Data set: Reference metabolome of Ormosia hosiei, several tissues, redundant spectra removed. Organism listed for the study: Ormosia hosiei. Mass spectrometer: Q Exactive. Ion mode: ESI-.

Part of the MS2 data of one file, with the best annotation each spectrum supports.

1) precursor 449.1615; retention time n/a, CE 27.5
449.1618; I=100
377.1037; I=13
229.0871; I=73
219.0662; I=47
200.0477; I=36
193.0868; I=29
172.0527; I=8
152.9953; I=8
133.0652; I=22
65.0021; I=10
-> Ion formula C26H25O7-; adduct and structure open. Estimated probability 0.98.

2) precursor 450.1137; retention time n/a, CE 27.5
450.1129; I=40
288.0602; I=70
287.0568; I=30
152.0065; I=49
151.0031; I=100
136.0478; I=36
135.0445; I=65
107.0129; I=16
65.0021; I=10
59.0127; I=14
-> Unassigned.

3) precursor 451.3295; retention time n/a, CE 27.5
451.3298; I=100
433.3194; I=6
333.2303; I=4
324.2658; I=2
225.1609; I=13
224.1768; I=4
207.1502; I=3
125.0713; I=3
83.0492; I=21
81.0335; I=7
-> Ion formula C24H43N4O4-; adduct and structure open. Likely class: Lactams. Estimated probability 0.98.

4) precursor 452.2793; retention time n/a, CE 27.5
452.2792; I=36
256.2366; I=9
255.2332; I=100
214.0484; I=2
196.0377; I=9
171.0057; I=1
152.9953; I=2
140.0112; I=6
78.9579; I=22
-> LPE 16:0, C21H44NO7P, [M-H]-; lysophosphatidylethanolamine by its class-specific fragments. The spectrum gives chain length, not branching or attachment site.

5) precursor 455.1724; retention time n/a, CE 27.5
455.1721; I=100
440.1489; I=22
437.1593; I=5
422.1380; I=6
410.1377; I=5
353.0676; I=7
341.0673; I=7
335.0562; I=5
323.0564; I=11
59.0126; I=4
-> The ion is best explained as C19H20FN10O3-.

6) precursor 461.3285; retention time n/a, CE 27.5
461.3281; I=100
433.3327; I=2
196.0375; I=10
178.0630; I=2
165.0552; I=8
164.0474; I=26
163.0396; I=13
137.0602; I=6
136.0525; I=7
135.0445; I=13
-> Ion formula C28H45O5-; adduct and structure open. Estimated probability 0.94.

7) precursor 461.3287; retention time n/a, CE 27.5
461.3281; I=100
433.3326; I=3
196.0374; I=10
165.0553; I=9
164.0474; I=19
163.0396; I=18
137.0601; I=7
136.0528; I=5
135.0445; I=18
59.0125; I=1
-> Ion formula C28H45O5-; adduct and structure open. Estimated probability 0.94.

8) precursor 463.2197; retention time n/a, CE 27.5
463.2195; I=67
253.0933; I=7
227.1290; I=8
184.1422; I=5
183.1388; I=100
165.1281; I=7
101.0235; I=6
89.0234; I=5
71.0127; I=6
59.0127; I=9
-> Likely formula C21H36O11 ([M-H]-, ion C21H35O11-). Estimated probability 0.97.

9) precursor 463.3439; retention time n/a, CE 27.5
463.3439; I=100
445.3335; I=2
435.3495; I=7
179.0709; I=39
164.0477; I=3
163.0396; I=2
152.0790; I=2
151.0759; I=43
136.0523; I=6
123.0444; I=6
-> Likely formula C28H48O5 ([M-H]-, ion C28H47O5-). Likely class: Prenol lipids. Estimated probability 0.99.

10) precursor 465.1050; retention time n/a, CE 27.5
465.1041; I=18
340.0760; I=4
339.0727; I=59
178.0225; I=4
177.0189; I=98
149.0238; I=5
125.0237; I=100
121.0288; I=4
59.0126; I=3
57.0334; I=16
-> Ion formula C21H21O12-; adduct and structure open. Estimated probability 0.99.

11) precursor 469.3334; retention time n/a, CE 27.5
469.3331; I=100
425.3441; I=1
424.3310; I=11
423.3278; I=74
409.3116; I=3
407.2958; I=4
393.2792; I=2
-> Ion formula C30H45O4-; adduct and structure open. Likely class: Prenol lipids. Estimated probability 1.00.

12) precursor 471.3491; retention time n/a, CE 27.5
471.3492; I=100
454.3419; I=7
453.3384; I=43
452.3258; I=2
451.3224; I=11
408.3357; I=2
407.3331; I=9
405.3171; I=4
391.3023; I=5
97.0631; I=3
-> Ion formula C30H47O4-; adduct and structure open. Likely class: Prenol lipids. Estimated probability 1.00.

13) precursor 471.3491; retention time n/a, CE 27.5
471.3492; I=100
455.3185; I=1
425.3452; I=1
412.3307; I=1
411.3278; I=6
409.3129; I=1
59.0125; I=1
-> Ion formula C30H47O4-; adduct and structure open. Likely class: Prenol lipids. Estimated probability 1.00.

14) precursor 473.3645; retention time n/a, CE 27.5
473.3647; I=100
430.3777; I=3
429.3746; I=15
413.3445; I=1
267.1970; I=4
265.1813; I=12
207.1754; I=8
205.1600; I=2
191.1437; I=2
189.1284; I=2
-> Ion formula C30H49O4-; adduct and structure open. Estimated probability 0.98.

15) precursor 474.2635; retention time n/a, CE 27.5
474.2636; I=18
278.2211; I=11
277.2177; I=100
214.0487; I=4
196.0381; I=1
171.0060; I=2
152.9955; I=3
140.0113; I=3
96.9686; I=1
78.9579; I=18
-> LPE 18:3, C23H42NO7P, [M-H]-; lysophosphatidylethanolamine by its class-specific fragments. The chain is known only by its carbons and double bonds.

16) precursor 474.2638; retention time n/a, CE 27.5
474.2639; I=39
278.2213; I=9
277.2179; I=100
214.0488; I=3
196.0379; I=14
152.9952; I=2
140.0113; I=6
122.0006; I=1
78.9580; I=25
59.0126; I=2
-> Lipid: LPE 18:3 (C23H42NO7P, [M-H]-). The chain is known only by its carbons and double bonds.

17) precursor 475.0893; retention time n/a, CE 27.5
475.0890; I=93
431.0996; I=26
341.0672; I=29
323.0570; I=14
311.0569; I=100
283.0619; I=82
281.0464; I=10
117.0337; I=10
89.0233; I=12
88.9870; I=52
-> Likely formula C22H20O12 ([M-H]-, ion C22H19O12-). Estimated probability 0.99.

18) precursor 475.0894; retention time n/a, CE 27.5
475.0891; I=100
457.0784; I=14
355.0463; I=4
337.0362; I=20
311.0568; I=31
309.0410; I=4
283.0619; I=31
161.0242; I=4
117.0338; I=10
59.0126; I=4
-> Likely formula C22H20O12 ([M-H]-, ion C22H19O12-). Likely class: Flavonoids. Estimated probability 1.00.

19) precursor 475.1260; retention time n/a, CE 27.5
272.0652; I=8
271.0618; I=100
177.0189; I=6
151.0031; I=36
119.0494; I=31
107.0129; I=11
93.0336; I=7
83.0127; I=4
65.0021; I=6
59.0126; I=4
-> Likely formula C23H24O11 ([M-H]-, ion C23H23O11-). Likely class: Flavonoids. Estimated probability 0.99.

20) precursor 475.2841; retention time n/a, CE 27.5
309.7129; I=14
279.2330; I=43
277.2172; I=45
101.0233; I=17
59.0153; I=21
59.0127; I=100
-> No annotation.

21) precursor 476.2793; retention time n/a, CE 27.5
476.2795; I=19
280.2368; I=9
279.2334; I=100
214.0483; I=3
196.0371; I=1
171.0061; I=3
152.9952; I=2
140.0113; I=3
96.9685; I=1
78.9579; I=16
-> lysophosphatidylethanolamine; LPE 18:2; C23H44NO7P; [M-H]-.

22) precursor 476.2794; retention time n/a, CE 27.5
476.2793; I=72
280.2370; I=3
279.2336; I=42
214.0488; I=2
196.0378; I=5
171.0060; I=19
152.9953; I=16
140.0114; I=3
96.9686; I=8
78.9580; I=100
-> Lipid: LPE 18:2 (C23H44NO7P, [M-H]-).

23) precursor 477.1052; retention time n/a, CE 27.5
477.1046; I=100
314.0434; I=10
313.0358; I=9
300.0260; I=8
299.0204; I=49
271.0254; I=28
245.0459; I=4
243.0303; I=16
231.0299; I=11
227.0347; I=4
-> [M-H]- of C22H22O12: Isorhamnetin-3-O-glucoside, COc1cc(-c2oc3cc(O)cc(O)c3c(=O)c2OC2OC(CO)C(O)C(O)C2O)ccc1O, or an isomer much like it. Likely class: Flavonoids. Estimated probability 0.93.
Candidates for C22H22O12 [M-H]-, with the chance of each: Isorhamnetin-3-O-glucoside, COc1cc(-c2oc3cc(O)cc(O)c3c(=O)c2OC2OC(CO)C(O)C(O)C2O)ccc1O 42%; isorhamnetin 4'-O-glucopyranoside, COc1cc(-c2oc3cc(O)cc(O)c3c(=O)c2O)ccc1OC1OC(CO)C(O)C(O)C1O 4%; something else 54%

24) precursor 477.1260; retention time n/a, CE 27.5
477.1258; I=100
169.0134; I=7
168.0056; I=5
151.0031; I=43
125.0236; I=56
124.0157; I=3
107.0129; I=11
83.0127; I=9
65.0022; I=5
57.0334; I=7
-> Ion C19H16F3N8O4-; neutral C19H17F3N8O4, RDBE 14; structure open.

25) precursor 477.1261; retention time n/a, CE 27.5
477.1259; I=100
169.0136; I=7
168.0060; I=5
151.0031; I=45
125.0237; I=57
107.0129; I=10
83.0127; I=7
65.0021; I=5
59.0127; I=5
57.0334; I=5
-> Formula C19H20F2N8O3S ([M-H]-), rings plus double bonds: 13. No structure assigned.

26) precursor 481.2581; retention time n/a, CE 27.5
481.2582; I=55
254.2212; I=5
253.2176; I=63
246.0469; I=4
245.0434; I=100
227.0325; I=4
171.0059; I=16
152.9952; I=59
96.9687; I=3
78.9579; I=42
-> lysophosphatidylglycerol; LPG 16:1; C22H43O9P; [M-H]-. The chain is known only by its carbons and double bonds.

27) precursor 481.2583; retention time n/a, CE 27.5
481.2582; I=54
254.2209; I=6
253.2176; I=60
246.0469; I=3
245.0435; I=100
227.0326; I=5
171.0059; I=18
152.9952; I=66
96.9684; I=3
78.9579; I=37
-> LPG 16:1, C22H43O9P, [M-H]-; lysophosphatidylglycerol by its class-specific fragments. The chain is known only by its carbons and double bonds.

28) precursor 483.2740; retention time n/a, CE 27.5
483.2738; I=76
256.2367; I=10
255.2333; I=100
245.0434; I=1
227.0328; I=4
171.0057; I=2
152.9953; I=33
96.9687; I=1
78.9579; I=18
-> lysophosphatidylglycerol; LPG 16:0; C22H45O9P; [M-H]-.

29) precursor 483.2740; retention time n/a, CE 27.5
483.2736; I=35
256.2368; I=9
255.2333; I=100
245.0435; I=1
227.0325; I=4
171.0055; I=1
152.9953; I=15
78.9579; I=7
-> lysophosphatidylglycerol; LPG 16:0; C22H45O9P; [M-H]-.

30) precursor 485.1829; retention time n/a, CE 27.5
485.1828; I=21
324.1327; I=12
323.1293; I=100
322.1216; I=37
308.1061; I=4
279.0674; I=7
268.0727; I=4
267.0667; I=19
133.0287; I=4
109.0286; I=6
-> Likely formula C26H30O9 ([M-H]-, ion C26H29O9-). Likely class: Isoflavonoids. Estimated probability 0.97.

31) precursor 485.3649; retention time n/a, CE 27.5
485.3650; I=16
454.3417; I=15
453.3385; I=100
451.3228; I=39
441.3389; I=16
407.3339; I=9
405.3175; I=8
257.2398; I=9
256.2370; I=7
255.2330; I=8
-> Likely formula C31H50O4 ([M-H]-, ion C31H49O4-). Likely class: Prenol lipids. Estimated probability 0.98.

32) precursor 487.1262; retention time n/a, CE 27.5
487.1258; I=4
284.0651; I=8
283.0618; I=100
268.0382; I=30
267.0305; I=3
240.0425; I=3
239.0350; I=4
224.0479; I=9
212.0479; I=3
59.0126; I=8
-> Likely formula C24H24O11 ([M-H]-, ion C24H23O11-). Likely class: Isoflavonoids. Estimated probability 0.99.
Candidates for C24H24O11 [M-H]-, with the chance of each: COc1ccc(-c2coc3cc(OC4OC(CO)C(O)C(O)C4OC(C)=O)cc(O)c3c2=O)cc1 (in silico) 11%; COc1ccc(-c2coc3cc(OC4OC(COC(C)=O)C(O)C(O)C4O)cc(O)c3c2=O)cc1 (in silico) 4%; something else 85%

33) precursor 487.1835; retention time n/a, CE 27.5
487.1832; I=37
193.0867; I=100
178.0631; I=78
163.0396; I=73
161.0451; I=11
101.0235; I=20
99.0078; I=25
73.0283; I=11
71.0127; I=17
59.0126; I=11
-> Not annotated.

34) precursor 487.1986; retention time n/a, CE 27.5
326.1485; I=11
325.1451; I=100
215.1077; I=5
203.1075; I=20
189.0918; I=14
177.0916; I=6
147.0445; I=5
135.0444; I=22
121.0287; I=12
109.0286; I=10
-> Likely formula C26H32O9 ([M-H]-, ion C26H31O9-). Likely class: Isoflavonoids. Estimated probability 0.98.

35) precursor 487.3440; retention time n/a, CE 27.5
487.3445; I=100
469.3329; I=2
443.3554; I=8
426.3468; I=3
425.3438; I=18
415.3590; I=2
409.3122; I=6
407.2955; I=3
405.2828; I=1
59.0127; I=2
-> Ion formula C30H47O5-; adduct and structure open. Estimated probability 1.00.

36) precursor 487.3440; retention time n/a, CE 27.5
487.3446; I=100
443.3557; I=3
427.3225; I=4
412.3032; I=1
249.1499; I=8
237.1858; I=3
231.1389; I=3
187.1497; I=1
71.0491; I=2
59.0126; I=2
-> Ion formula C30H47O5-; adduct and structure open. Estimated probability 0.99.

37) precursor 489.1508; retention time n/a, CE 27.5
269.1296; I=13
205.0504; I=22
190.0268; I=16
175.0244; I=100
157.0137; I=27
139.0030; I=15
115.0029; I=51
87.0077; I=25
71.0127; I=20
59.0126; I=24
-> Not annotated.

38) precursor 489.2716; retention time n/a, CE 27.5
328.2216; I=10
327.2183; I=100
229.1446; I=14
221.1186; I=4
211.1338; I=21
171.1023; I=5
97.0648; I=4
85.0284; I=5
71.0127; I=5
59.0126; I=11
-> Likely formula C24H42O10 ([M-H]-, ion C24H41O10-). Likely class: Fatty Acyls. Estimated probability 0.99.
